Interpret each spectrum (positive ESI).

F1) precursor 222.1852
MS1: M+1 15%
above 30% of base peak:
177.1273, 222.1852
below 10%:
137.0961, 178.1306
Ion formula C14H24NO+; adduct and structure open. Eluted at 773 s. Collision energy 25.
Peak assignments: m/z 137.0961 C9H13O+ (C5H11N lost) | m/z 177.1273 C12H17O+ (C2H7N lost) | m/z 222.1852 C14H24NO+ (precursor)

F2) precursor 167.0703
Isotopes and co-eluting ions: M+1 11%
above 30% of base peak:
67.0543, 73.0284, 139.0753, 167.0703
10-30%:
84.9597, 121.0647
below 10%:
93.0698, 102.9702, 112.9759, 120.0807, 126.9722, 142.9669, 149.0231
Ion formula C9H11O3+; adduct and structure open. Eluted at 780 s. Collision energy 25.
Peak assignments: m/z 67.0543 C5H7+ | m/z 73.0284 C3H5O2+ (C6H6O lost) | m/z 93.0698 C7H9+ (C2H2O3 lost) | m/z 121.0647 C8H9O+ (CH2O2 lost) | m/z 139.0753 C8H11O2+ (CO lost) | m/z 167.0703 C9H11O3+ (precursor)

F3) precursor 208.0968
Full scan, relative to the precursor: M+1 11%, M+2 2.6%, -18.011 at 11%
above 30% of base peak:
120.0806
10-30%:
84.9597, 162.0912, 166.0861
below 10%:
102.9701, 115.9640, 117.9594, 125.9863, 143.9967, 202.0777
N-acetylphenylalanine, CC(=O)NC(Cc1ccccc1)C(=O)O; C11H13NO3, [M+H]+. No standard was run. Likely class: Carboxylic acids and derivatives. Eluted at 799 s. Collision energy 25.
Possible structures for C11H13NO3 [M+H]+ (probability): N-acetylphenylalanine, CC(=O)NC(Cc1ccccc1)C(=O)O: 0.90 | none of these: 0.10
Peak assignments: m/z 120.0806 C8H10N+ phenylalanine immonium | m/z 162.0912 C10H12NO+ (CH2O2 lost) | m/z 166.0861 C9H12NO2+ (C2H2O lost)

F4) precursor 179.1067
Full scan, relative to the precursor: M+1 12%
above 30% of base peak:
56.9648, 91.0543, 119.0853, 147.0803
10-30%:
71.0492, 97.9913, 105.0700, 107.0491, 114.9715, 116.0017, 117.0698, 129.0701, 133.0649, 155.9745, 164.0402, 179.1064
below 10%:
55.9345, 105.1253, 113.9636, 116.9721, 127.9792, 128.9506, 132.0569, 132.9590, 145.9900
Ion formula C11H15O2+; adduct and structure open. Eluted at 803 s. Collision energy 25.
Peak assignments: m/z 71.0492 C4H7O+ | m/z 91.0543 C7H7+ (C4H8O2 lost) | m/z 105.0700 C8H9+ (C3H6O2 lost) | m/z 107.0491 C7H7O+ (C4H8O lost) | m/z 117.0698 C9H9+ (C2H6O2 lost) | m/z 119.0853 C9H11+ (C2H4O2 lost) | m/z 129.0701 C10H9+ (CH6O2 lost) | m/z 133.0649 C9H9O+ (C2H6O lost) | m/z 147.0803 C10H11O+ (CH4O lost) | m/z 179.1064 C11H15O2+ (precursor)

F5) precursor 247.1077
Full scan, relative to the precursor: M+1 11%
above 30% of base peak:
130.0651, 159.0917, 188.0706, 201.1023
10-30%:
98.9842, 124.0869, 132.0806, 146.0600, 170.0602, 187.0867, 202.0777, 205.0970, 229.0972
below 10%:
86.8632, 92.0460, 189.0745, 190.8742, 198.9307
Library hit: N-Acetyltryptophan; C13H14N2O3; [M+H]+; CC(O)=NC(Cc1c[nH]c2ccccc12)C(=O)O. (Carboxylic acids and derivatives). Eluted at 810 s. Collision energy 25.
Peak assignments: m/z 130.0651 C9H8N+ indolylmethyl (quinolinium) | m/z 132.0806 C9H10N+ | m/z 146.0600 C9H8NO+ | m/z 159.0917 C10H11N2+ tryptophan immonium | m/z 170.0602 C11H8NO+ (C2H7NO2 lost) | m/z 187.0867 C11H11N2O+ (C2H4O2 lost) | m/z 188.0706 C11H10NO2+ (C2H5NO lost) | m/z 201.1023 C12H13N2O+ (CH2O2 lost) | m/z 205.0970 C11H13N2O2+ (C2H2O lost) | m/z 229.0972 C13H13N2O2+ (H2O lost)

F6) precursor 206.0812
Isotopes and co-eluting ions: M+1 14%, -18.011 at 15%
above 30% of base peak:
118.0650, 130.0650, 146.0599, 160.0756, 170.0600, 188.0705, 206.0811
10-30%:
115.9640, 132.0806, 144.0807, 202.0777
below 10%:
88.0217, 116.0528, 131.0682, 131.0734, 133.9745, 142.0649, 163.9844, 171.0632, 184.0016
Indolelactic acid, C11H11NO3, [M+H]+, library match (level 2). SMILES O=C(O)C(O)Cc1c[nH]c2ccccc12. Class: Indoles and derivatives. Eluted at 811 s. Collision energy 25.
Peak assignments: m/z 118.0650 C8H8N+ (C3H4O3 lost) | m/z 130.0650 C9H8N+ indolylmethyl (quinolinium) | m/z 132.0806 C9H10N+ (C2H2O3 lost) | m/z 142.0649 C10H8N+ (CH2O2 + H2O lost) | m/z 144.0807 C10H10N+ (CH2O3 lost) | m/z 146.0599 C9H8NO+ (C2H4O2 lost) | m/z 160.0756 C10H10NO+ (CH2O2 lost) | m/z 170.0600 C11H8NO+ (2 H2O lost) | m/z 188.0705 C11H10NO2+ (H2O lost) | m/z 206.0811 C11H12NO3+ (precursor)

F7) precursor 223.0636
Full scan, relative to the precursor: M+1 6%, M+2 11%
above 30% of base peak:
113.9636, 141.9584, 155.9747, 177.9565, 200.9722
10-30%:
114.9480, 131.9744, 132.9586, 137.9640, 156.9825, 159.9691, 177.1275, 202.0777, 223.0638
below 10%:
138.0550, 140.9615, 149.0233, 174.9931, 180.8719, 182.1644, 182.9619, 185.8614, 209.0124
Not annotated. Eluted at 815 s. Collision energy 25.

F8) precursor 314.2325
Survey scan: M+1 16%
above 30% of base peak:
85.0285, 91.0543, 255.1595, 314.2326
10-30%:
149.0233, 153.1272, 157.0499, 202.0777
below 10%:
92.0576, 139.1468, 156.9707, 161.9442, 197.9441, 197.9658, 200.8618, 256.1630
Ion formula C17H32NO4+; adduct and structure open. Likely class: Fatty Acyls. Eluted at 829 s. Collision energy 25.
Peak assignments: m/z 85.0285 C4H5O2+ | m/z 91.0543 C7H7+ | m/z 153.1272 C10H17O+ | m/z 157.0499 C7H9O4+ | m/z 255.1595 C14H23O4+ (C3H9N lost) | m/z 314.2326 C17H32NO4+ (precursor)

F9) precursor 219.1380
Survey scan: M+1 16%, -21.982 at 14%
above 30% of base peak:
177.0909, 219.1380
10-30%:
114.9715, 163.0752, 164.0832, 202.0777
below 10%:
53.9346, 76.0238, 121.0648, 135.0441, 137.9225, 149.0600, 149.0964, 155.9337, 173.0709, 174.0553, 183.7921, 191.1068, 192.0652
Ion formula C14H19O2+; adduct and structure open. Eluted at 840 s. Collision energy 25.
Possible structures for C14H18O2 [M+H]+ (probability): 2,2,7,7-tetramethyl-3,6-dihydrofuro[3,2-g][1]benzofuran, CC1(C)Cc2ccc3c(c2O1)OC(C)(C)C3: 0.23 | 2,2-dimethyl-7-(2-methylprop-2-enoxy)-3H-1-benzofuran, C=C(C)COc1cccc2c1OC(C)(C)C2: 0.17 | none of these: 0.60
Peak assignments: m/z 121.0648 C8H9O+ (C6H10O lost) | m/z 135.0441 C8H7O2+ (C6H12 lost) | m/z 149.0600 C9H9O2+ (C5H10 lost) | m/z 149.0964 C10H13O+ (C4H6O lost) | m/z 163.0752 C10H11O2+ (C4H8 lost) | m/z 164.0832 C10H12O2+• | m/z 177.0909 C11H13O2+ (C3H6 lost) | m/z 191.1068 C12H15O2+ (C2H4 lost) | m/z 219.1380 C14H19O2+ (precursor)

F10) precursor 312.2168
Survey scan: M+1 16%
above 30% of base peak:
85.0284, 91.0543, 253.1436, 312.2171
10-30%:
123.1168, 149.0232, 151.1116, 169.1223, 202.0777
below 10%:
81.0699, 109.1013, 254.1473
Ion formula C17H30NO4+; adduct and structure open. Likely class: Fatty Acyls. Eluted at 843 s. Collision energy 25.
Peak assignments: m/z 81.0699 C6H9+ | m/z 85.0284 C4H5O2+ | m/z 91.0543 C7H7+ | m/z 109.1013 C8H13+ | m/z 123.1168 C9H15+ | m/z 149.0232 C8H5O3+ | m/z 151.1116 C10H15O+ | m/z 169.1223 C10H17O2+ | m/z 253.1436 C14H21O4+ (C3H9N lost) | m/z 312.2171 C17H30NO4+ (precursor)

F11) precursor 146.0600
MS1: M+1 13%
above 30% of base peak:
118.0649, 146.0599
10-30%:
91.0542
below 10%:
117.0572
Ion formula C9H8NO+; adduct and structure open. Eluted at 844 s. Collision energy 25.
Peak assignments: m/z 91.0542 C7H7+ (C2HNO lost) | m/z 118.0649 C8H8N+ (CO lost) | m/z 146.0599 C9H8NO+ (precursor)

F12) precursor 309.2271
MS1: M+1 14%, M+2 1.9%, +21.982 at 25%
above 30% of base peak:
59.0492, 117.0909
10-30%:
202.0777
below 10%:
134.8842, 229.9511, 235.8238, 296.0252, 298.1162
Ion C15H33O6+, likely [M+H]+ of C15H32O6; structure open. Likely class: Organooxygen compounds. Eluted at 858 s. Collision energy 25.
Possible structures for C15H32O6 [M+H]+ (probability): PPG (5), CC(O)COC(C)COC(C)COC(C)COC(C)CO: 0.30 | none of these: 0.70
Peak assignments: m/z 59.0492 C3H7O+ | m/z 117.0909 C6H13O2+

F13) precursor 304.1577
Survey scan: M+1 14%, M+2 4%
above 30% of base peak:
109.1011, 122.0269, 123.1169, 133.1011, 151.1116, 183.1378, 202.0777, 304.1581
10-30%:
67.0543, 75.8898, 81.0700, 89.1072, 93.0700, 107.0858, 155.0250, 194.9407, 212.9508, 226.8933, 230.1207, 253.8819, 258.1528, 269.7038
Ion C14H26NO4S+, likely [M+H]+ of C14H25NO4S; structure open. Likely class: Carboxylic acids and derivatives. Eluted at 868 s. Collision energy 25.
Peak assignments: m/z 67.0543 C5H7+ | m/z 81.0700 C6H9+ | m/z 93.0700 C7H9+ | m/z 107.0858 C8H11+ | m/z 109.1011 C8H13+ | m/z 122.0269 C3H8NO2S+ | m/z 123.1169 C9H15+ | m/z 133.1011 C10H13+ | m/z 151.1116 C10H15O+ | m/z 183.1378 C11H19O2+ | m/z 230.1207 C11H20NO2S+ (C3H6O2 lost) | m/z 258.1528 C13H24NO2S+ (CH2O2 lost) | m/z 304.1581 C14H26NO4S+ (precursor)

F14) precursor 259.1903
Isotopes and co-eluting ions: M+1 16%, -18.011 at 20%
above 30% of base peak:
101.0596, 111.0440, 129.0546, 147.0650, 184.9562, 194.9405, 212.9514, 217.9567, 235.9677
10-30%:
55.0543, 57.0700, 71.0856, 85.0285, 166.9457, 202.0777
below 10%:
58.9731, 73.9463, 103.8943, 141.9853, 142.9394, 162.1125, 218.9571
Ion C14H27O4+, likely [M+H]+ of C14H26O4; structure open. Eluted at 869 s. Collision energy 25.
Possible structures for C14H26O4 [M+H]+ (probability): Mono(2-ethylhexyl) adipate, CCCCC(CC)COC(=O)CCCCC(=O)O: 0.12 | Diisobutyl adipate, CC(C)COC(=O)CCCCC(=O)OCC(C)C: 0.06 | dibutyladipate, CCCCOC(=O)CCCCC(=O)OCCCC: 0.04 | none of these: 0.78
Peak assignments: m/z 55.0543 C4H7+ | m/z 57.0700 C4H9+ | m/z 71.0856 C5H11+ | m/z 85.0285 C4H5O2+ | m/z 101.0596 C5H9O2+ | m/z 111.0440 C6H7O2+ | m/z 129.0546 C6H9O3+ | m/z 147.0650 C6H11O4+

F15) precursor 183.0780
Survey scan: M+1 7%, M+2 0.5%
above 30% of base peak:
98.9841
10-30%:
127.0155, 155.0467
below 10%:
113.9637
Triethyl phosphate, CCOP(=O)(OCC)OCC; C6H15O4P, [M+H]+. No standard was run. Likely class: Organic phosphoric acids and derivatives. Eluted at 871 s. Collision energy 25.
Possible structures for C6H15O4P [M+H]+ (probability): Triethyl phosphate, CCOP(=O)(OCC)OCC: 0.98 | none of these: 0.02
Peak assignments: m/z 98.9841 H4O4P+ (C6H12 lost) | m/z 127.0155 C2H8O4P+ (C4H8 lost) | m/z 155.0467 C4H12O4P+ (C2H4 lost)

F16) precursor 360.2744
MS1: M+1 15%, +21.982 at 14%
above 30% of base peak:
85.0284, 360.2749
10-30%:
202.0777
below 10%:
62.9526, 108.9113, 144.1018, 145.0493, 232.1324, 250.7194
Lipid: CAR 12:0;O (C19H37NO5, [M+H]+). Eluted at 873 s. Collision energy 25.
Peak assignments: m/z 85.0284 C4H5O2+ | m/z 144.1018 C7H14NO2+ | m/z 145.0493 C6H9O4+ | m/z 360.2749 C19H38NO5+ (precursor)

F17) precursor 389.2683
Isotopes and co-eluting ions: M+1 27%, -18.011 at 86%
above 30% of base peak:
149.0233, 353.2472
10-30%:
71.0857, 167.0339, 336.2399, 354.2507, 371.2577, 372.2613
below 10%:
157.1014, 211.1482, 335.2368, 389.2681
Tentative composition C24H37O4+. Likely class: Benzene and substituted derivatives. Eluted at 885 s. Collision energy 25.
Peak assignments: m/z 71.0857 C5H11+ | m/z 149.0233 C8H5O3+ | m/z 157.1014 C12H13+ | m/z 167.0339 C8H7O4+ | m/z 211.1482 C16H19+ | m/z 335.2368 C24H31O+ (3 H2O lost) | m/z 353.2472 C24H33O2+ (2 H2O lost) | m/z 371.2577 C24H35O3+ (H2O lost) | m/z 389.2681 C24H37O4+ (precursor)

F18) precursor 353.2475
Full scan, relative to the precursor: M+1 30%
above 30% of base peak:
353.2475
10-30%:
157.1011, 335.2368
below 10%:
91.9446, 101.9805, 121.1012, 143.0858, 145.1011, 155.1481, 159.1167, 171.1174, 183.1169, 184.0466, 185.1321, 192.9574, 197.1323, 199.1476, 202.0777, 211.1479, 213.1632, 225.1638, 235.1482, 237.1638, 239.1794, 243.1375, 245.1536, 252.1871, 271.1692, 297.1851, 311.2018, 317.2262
Ion formula C24H33O2+; adduct and structure open. Likely class: Steroids and steroid derivatives. May be an in-source fragment. Eluted at 885 s. Collision energy 25.
Peak assignments: m/z 121.1012 C9H13+ | m/z 143.0858 C11H11+ | m/z 145.1011 C11H13+ | m/z 157.1011 C12H13+ | m/z 159.1167 C12H15+ | m/z 171.1174 C13H15+ | m/z 183.1169 C14H15+ | m/z 185.1321 C14H17+ | m/z 197.1323 C15H17+ | m/z 199.1476 C15H19+ | m/z 211.1479 C16H19+ | m/z 213.1632 C16H21+ | m/z 225.1638 C17H21+ | m/z 235.1482 C18H19+ | m/z 237.1638 C18H21+ | m/z 239.1794 C18H23+ | m/z 243.1375 C16H19O2+ | m/z 245.1536 C16H21O2+ | m/z 252.1871 C19H24+• | m/z 271.1692 C18H23O2+ (C6H10 lost) | m/z 297.1851 C20H25O2+ (C4H8 lost) | m/z 317.2262 C24H29+ (2 H2O lost) | m/z 335.2368 C24H31O+ (H2O lost) | m/z 353.2475 C24H33O2+ (precursor)

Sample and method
Organism or sample type: Homo sapiens
MS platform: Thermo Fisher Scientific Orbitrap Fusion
Extract: methanol
Material: infant stool
Clinical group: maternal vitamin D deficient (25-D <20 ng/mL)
Run details: sample source: Infant Stool MS Ionization; chromatography: Reversed phase; Phenomenex Luna C18 (100 mm x 1 mm, 3-micron, 100 angstrom Pore); vitamin d status: Low
Title: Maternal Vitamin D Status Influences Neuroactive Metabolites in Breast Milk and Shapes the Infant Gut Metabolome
